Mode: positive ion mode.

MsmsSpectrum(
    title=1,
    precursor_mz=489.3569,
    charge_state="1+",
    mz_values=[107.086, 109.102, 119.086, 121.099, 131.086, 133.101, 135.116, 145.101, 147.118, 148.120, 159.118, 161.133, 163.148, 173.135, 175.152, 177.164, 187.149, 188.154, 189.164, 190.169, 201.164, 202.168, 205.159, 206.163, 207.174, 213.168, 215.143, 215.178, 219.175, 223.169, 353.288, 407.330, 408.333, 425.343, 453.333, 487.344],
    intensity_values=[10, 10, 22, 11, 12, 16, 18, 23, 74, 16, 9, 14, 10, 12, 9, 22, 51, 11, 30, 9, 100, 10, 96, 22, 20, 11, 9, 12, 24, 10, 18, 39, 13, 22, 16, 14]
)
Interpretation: Formula C30H48O5, ion [M+H]+. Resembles euscaphic acid (CC1CCC2(C(=O)O)CCC3(C)C(=CCC4C5(C)CC(O)C(O)C(C)(C)C5CCC43C)C2C1(C)O) but not peak for peak; possibly an isomer. The isomer arjunic acid (CC1(C)CCC2(C(=O)O)CCC3(C)C(=CCC4C5(C)CC(O)C(O)C(C)(C)C5CCC43C)C2C1O) fits about as well. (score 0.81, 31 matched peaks). tR 6.3 min.
Peak formulas, by exact mass: 107.086 = C8H11+; 109.102 = C8H13+; 119.086 = C9H11+; 131.086 = C10H11+; 133.101 = C10H13+; 145.101 = C11H13+; 147.118 = C11H15+; 159.118 = C12H15+; 161.133 = C12H17+; 177.164 = C13H21+; 187.149 = C14H19+; 189.164 = C14H21+; 201.164 = C15H21+; 205.159 = C14H21O+; 207.174 = C14H23O+; 219.175 = C15H23O+; 425.343 = C29H45O2+ (loss of CH2O2 + H2O)

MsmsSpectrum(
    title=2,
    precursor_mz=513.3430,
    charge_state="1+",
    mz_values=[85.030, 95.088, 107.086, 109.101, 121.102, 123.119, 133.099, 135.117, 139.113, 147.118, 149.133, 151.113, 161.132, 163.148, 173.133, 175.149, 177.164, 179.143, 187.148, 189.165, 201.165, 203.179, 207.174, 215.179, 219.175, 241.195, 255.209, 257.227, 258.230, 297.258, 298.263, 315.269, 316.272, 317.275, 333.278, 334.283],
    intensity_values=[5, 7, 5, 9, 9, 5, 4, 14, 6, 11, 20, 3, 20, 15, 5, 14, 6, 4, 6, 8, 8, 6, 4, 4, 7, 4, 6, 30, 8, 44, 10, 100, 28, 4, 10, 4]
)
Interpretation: Ion C28H49O8+, likely [M+H]+ of C28H48O8; structure open. Confidence 0.95. tR 4.8 min.
Peak formulas, by exact mass: 107.086 = C8H11+; 109.101 = C8H13+; 121.102 = C9H13+; 135.117 = C10H15+; 139.113 = C9H15O+; 147.118 = C11H15+; 149.133 = C11H17+; 161.132 = C12H17+; 163.148 = C12H19+; 173.133 = C13H17+; 175.149 = C13H19+; 177.164 = C13H21+; 179.143 = C12H19O+; 187.148 = C14H19+; 189.165 = C14H21+; 201.165 = C15H21+; 207.174 = C14H23O+; 219.175 = C15H23O+; 241.195 = C18H25+; 257.227 = C19H29+; 315.269 = C22H35O+; 333.278 = C22H37O2+
Possible structures for C28H48O8 [M+H]+ (probability): CC1(COC2OC(CO)C(O)C(O)C2O)C(O)CCC2(C)C1CCC1(C)C2CCC2C(O)CCC21C (36%); something else (64%)

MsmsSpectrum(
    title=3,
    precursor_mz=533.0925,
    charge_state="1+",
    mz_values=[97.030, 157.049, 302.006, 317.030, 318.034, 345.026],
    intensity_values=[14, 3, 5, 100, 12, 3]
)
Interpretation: Ion C24H21O14+, likely [M+H]+ of C24H20O14; structure open. Confidence 0.97. tR 4.9 min.
Peak formulas, by exact mass: 97.030 = C5H5O2+; 317.030 = C15H9O8+
Possible structures for C24H20O14 [M+H]+ (probability): COc1c(O)cc2c(=O)oc3c(O)c(OC4OCC(OC(C)=O)C(OC(C)=O)C4O)cc4c(=O)oc1c2c34 (in silico) (12%); COc1cc2c(=O)oc3c(OC4OCC(OC(C)=O)C(OC(C)=O)C4O)c(O)cc4c(=O)oc(c1O)c2c34 (in silico) (5%); COc1c(OC2OCC(OC(C)=O)C(OC(C)=O)C2O)cc2c(=O)oc3c(O)c(O)cc4c(=O)oc1c2c34 (in silico) (4%); something else (79%)

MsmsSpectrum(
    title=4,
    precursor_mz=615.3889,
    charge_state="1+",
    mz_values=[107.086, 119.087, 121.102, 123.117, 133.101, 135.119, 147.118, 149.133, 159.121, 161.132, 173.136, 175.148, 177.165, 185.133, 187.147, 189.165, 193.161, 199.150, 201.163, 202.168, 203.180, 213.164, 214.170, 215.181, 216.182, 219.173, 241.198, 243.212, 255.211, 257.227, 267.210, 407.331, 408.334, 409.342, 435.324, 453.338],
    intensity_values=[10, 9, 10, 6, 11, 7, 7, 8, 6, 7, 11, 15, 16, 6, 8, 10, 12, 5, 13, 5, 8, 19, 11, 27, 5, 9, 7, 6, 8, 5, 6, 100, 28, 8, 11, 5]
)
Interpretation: The ion is C36H55O8+. Confidence 0.96. tR 5.0 min.
Peak formulas, by exact mass: 107.086 = C8H11+; 119.087 = C9H11+; 121.102 = C9H13+; 123.117 = C9H15+; 133.101 = C10H13+; 147.118 = C11H15+; 149.133 = C11H17+; 175.148 = C13H19+; 177.165 = C13H21+; 185.133 = C14H17+; 189.165 = C14H21+; 199.150 = C15H19+; 203.180 = C15H23+; 213.164 = C16H21+; 215.181 = C16H23+; 243.212 = C18H27+; 255.211 = C19H27+; 257.227 = C19H29+; 267.210 = C20H27+; 407.331 = C29H43O+; 453.338 = C30H45O3+

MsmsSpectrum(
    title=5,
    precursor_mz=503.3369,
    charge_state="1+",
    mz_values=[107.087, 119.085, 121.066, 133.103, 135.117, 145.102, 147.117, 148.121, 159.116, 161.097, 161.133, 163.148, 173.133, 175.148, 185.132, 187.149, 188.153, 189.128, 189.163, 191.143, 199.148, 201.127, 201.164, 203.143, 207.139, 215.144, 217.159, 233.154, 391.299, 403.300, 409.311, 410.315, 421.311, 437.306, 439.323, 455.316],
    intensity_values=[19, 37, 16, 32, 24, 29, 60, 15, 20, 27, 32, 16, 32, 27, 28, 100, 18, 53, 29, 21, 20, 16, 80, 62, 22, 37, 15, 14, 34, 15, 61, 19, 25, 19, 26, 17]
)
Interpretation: Ion C30H47O6+, likely [M+H]+ of C30H46O6; structure open. Confidence 0.92. tR 4.6 min.
Peak formulas, by exact mass: 107.087 = C8H11+; 119.085 = C9H11+; 121.066 = C8H9O+; 135.117 = C10H15+; 145.102 = C11H13+; 147.117 = C11H15+; 161.097 = C11H13O+; 161.133 = C12H17+; 163.148 = C12H19+; 173.133 = C13H17+; 175.148 = C13H19+; 187.149 = C14H19+; 189.128 = C13H17O+; 191.143 = C13H19O+; 199.148 = C15H19+; 201.127 = C14H17O+; 201.164 = C15H21+; 203.143 = C14H19O+; 207.139 = C13H19O2+; 215.144 = C15H19O+; 217.159 = C15H21O+; 233.154 = C15H21O2+; 391.299 = C28H39O+; 403.300 = C29H39O+; 409.311 = C28H41O2+ (loss of C2H6O4); 421.311 = C29H41O2+ (loss of CH6O4); 437.306 = C29H41O3+ (loss of CH6O3); 439.323 = C29H43O3+ (loss of CH2O2 + H2O); 455.316 = C29H43O4+ (loss of CH4O2)

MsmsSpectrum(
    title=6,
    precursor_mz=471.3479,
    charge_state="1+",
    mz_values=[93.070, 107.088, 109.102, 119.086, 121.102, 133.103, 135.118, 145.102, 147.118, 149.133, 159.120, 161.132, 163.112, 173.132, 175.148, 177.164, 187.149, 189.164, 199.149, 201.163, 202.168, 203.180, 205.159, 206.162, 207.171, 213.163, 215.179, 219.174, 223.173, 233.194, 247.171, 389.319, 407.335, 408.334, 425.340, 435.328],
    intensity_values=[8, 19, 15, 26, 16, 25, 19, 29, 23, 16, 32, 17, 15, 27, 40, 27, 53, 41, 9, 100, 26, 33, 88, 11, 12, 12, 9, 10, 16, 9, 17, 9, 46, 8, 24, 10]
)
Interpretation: The ion is C30H47O4+. Confidence 1.00. tR 6.3 min.
Peak formulas, by exact mass: 93.070 = C7H9+; 109.102 = C8H13+; 119.086 = C9H11+; 121.102 = C9H13+; 133.103 = C10H13+; 135.118 = C10H15+; 145.102 = C11H13+; 147.118 = C11H15+; 149.133 = C11H17+; 163.112 = C11H15O+; 175.148 = C13H19+; 177.164 = C13H21+; 187.149 = C14H19+; 189.164 = C14H21+; 199.149 = C15H19+; 201.163 = C15H21+; 203.180 = C15H23+; 205.159 = C14H21O+; 247.171 = C16H23O2+; 407.335 = C29H43O+ (loss of CH2O2 + H2O); 435.328 = C30H43O2+ (loss of 2 H2O)
Possible structures (probability): euscaphic acid, CC1CCC2(C(=O)O)CCC3(C)C(=CCC4C5(C)CC(O)C(O)C(C)(C)C5CCC43C)C2C1(C)O as [M+H-H2O]+ (30%); Goreishic acid I, CC1=C2C3=CCC4C5(C)CC(O)C(O)C(C)(C)C5CCC4(C)C3(C)CCC2(C(=O)O)CCC1C as [M+H]+ (4%); 3-Oxopomolic acid, CC1CCC2(C(=O)O)CCC3(C)C(=CCC4C5(C)CCC(=O)C(C)(C)C5CCC43C)C2C1(C)O as [M+H]+ (3%); something else (63%)

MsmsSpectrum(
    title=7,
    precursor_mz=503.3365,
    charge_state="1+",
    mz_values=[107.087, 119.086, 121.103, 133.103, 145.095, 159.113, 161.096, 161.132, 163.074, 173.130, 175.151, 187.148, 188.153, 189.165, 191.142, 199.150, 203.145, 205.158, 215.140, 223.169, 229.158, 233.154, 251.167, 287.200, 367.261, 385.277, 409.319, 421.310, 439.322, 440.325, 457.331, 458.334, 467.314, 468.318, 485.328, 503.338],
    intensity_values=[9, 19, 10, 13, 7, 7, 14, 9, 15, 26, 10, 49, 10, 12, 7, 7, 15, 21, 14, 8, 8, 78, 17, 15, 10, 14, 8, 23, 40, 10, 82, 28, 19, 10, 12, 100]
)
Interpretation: Ion C30H47O6+, likely [M+H]+ of C30H46O6; structure open. Confidence 0.92. tR 5.7 min.
Peak formulas, by exact mass: 107.087 = C8H11+; 119.086 = C9H11+; 187.148 = C14H19+; 189.165 = C14H21+; 223.169 = C14H23O2+; 229.158 = C16H21O+; 233.154 = C15H21O2+; 251.167 = C15H23O3+; 287.200 = C19H27O2+; 385.277 = C25H37O3+; 421.310 = C29H41O2+ (loss of CH6O4); 439.322 = C29H43O3+ (loss of CH2O2 + H2O); 457.331 = C29H45O4+ (loss of CH2O2); 485.328 = C30H45O5+ (loss of H2O); 503.338 = C30H47O6+ (precursor)

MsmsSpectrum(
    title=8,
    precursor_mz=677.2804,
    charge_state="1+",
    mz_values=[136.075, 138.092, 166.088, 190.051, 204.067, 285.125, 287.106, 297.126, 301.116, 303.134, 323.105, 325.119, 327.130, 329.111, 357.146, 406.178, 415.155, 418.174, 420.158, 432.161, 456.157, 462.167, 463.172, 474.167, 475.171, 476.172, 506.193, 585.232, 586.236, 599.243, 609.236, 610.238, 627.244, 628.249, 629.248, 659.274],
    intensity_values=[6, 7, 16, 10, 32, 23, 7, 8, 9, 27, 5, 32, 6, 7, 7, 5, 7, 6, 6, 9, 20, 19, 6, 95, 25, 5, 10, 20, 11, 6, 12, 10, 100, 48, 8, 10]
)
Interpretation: Ion C35H41N4O10+, likely [M+H]+ of C35H40N4O10; structure open. Likely class: Tetrapyrroles and derivatives. Confidence 0.99. tR 4.5 min.
Peak formulas, by exact mass: 138.092 = C8H12NO+; 166.088 = C9H12NO2+; 190.051 = C10H8NO3+; 204.067 = C11H10NO3+; 285.125 = C16H17N2O3+; 297.126 = C17H17N2O3+; 301.116 = C11H17N4O6+; 303.134 = C16H19N2O4+; 323.105 = C18H15N2O4+; 325.119 = C18H17N2O4+; 329.111 = C12H17N4O7+; 357.146 = C19H21N2O5+; 406.178 = C23H24N3O4+; 415.155 = C26H23O5+; 418.174 = C18H28NO10+; 420.158 = C23H22N3O5+; 432.161 = C17H26N3O10+; 456.157 = C26H22N3O5+; 462.167 = C25H24N3O6+; 474.167 = C26H24N3O6+; 506.193 = C27H28N3O7+; 585.232 = C29H35N3O10+•; 586.236 = C33H34N2O8+•; 599.243 = C34H35N2O8+ (loss of CH6N2O2); 609.236 = C34H33N4O7+ (loss of CH8O3); 627.244 = C34H35N4O8+ (loss of CH6O2); 659.274 = C35H39N4O9+ (loss of H2O)
Possible structures for C35H40N4O10 [M+H]+ (probability): Ep-PxB-3, COC(=O)C1C(=O)c2c([nH]c(Cc3[nH]c(C=O)c(C)c3CCO)c2C)C1c1[nH]c(C=C2NC(=O)C(C(O)CO)=C2C)c(C)c1CCC(=O)O (in silico) (11%); something else (89%)

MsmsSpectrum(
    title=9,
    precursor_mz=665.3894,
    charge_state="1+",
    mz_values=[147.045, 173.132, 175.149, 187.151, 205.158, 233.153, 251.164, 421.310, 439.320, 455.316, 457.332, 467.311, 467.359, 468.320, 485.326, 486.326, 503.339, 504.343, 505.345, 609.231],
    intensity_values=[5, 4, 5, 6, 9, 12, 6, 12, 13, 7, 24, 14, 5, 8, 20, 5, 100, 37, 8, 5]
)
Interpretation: Ion C36H57O11+, likely [M+H]+ of C36H56O11; structure open. Confidence 0.96. tR 4.6 min.
Peak formulas, by exact mass: 147.045 = C9H7O2+; 175.149 = C13H19+; 251.164 = C15H23O3+; 421.310 = C29H41O2+; 439.320 = C29H43O3+; 455.316 = C29H43O4+; 457.332 = C29H45O4+; 467.359 = C24H51O8+; 485.326 = C30H45O5+; 503.339 = C30H47O6+

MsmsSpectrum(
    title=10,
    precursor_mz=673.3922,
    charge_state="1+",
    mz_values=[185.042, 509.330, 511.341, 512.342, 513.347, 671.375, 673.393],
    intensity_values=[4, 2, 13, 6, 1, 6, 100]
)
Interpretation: Ion C36H58NaO10+, likely [M+Na]+ of C36H58O10; structure open. Likely class: Prenol lipids. Confidence 0.97. tR 5.1 min.
Peak formulas, by exact mass: 185.042 = C6H10NaO5+; 511.341 = C30H48NaO5+; 673.393 = C36H58NaO10+ (precursor)
Possible structures for C36H58O10 [M+Na]+ (probability): Pedunculoside, CC1CCC2(C(=O)OC3OC(CO)C(O)C(O)C3O)CCC3(C)C(=CCC4C5(C)CCC(O)C(C)(CO)C5CCC43C)C2C1(C)O (11%); Rosamultin, CC1CCC2(C(=O)OC3OC(CO)C(O)C(O)C3O)CCC3(C)C(=CCC4C5(C)CC(O)C(O)C(C)(C)C5CCC43C)C2C1(C)O (6%); CC1C(CO)CCC2(C(=O)OC3OC(CO)C(O)C(O)C3O)CCC3(C)C(=CCC4C5(C)CC(O)C(O)C(C)(C)C5CCC43C)C12 (5%); CC1(C)CCC2(C(=O)OC3OC(CO)C(O)C(O)C3O)CCC3(C)C(=CCC4C5(C)CCC(O)C(C)(CO)C5CCC43C)C2C1O (4%); something else (74%)

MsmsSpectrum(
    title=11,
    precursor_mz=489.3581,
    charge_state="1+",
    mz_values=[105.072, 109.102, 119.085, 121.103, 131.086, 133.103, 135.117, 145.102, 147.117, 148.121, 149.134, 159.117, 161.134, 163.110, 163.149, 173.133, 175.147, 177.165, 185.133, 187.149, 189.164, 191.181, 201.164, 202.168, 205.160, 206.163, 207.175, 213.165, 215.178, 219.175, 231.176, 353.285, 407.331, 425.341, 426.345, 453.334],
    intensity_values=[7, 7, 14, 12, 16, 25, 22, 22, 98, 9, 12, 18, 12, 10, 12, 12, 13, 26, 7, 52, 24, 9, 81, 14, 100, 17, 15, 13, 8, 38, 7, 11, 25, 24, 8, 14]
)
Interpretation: Putatively euscaphic acid (C30H48O5, [M+H]+): CC1CCC2(C(=O)O)CCC3(C)C(=CCC4C5(C)CC(O)C(O)C(C)(C)C5CCC43C)C2C1(C)O Ambiguous: arjunic acid (CC1(C)CCC2(C(=O)O)CCC3(C)C(=CCC4C5(C)CC(O)C(O)C(C)(C)C5CCC43C)C2C1O) fits too. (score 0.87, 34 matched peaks). tR 5.0 min.
Peak formulas, by exact mass: 109.102 = C8H13+; 119.085 = C9H11+; 131.086 = C10H11+; 135.117 = C10H15+; 145.102 = C11H13+; 147.117 = C11H15+; 159.117 = C12H15+; 161.134 = C12H17+; 173.133 = C13H17+; 177.165 = C13H21+; 187.149 = C14H19+; 189.164 = C14H21+; 191.181 = C14H23+; 201.164 = C15H21+; 205.160 = C14H21O+; 207.175 = C14H23O+; 213.165 = C16H21+; 219.175 = C15H23O+; 407.331 = C29H43O+ (loss of CH6O4); 425.341 = C29H45O2+ (loss of CH2O2 + H2O)

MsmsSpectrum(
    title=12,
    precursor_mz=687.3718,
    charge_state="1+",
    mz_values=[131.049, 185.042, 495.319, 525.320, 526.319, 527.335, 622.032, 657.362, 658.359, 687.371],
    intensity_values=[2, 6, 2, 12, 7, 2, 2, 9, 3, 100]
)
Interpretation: Ion C36H56NaO11+, likely [M+Na]+ of C36H56O11; structure open. Confidence 0.95. tR 4.6 min.
Peak formulas, by exact mass: 131.049 = C9H7O+; 185.042 = C6H10NaO5+; 495.319 = C24H47O10+; 525.320 = C30H46NaO6+; 526.319 = C28H46O9+•; 527.335 = C30H48NaO6+; 657.362 = C35H54NaO10+ (loss of CH2O); 687.371 = C36H56NaO11+ (precursor)

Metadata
Source given for the study: food metagenome
Instrument: maXis
Study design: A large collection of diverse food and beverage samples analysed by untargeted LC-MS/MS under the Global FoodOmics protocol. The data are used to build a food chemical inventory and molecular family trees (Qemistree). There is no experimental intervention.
Sample: method: dilution 1x; material: Raspberries
Data set: GFOP - subsets - Qemistree
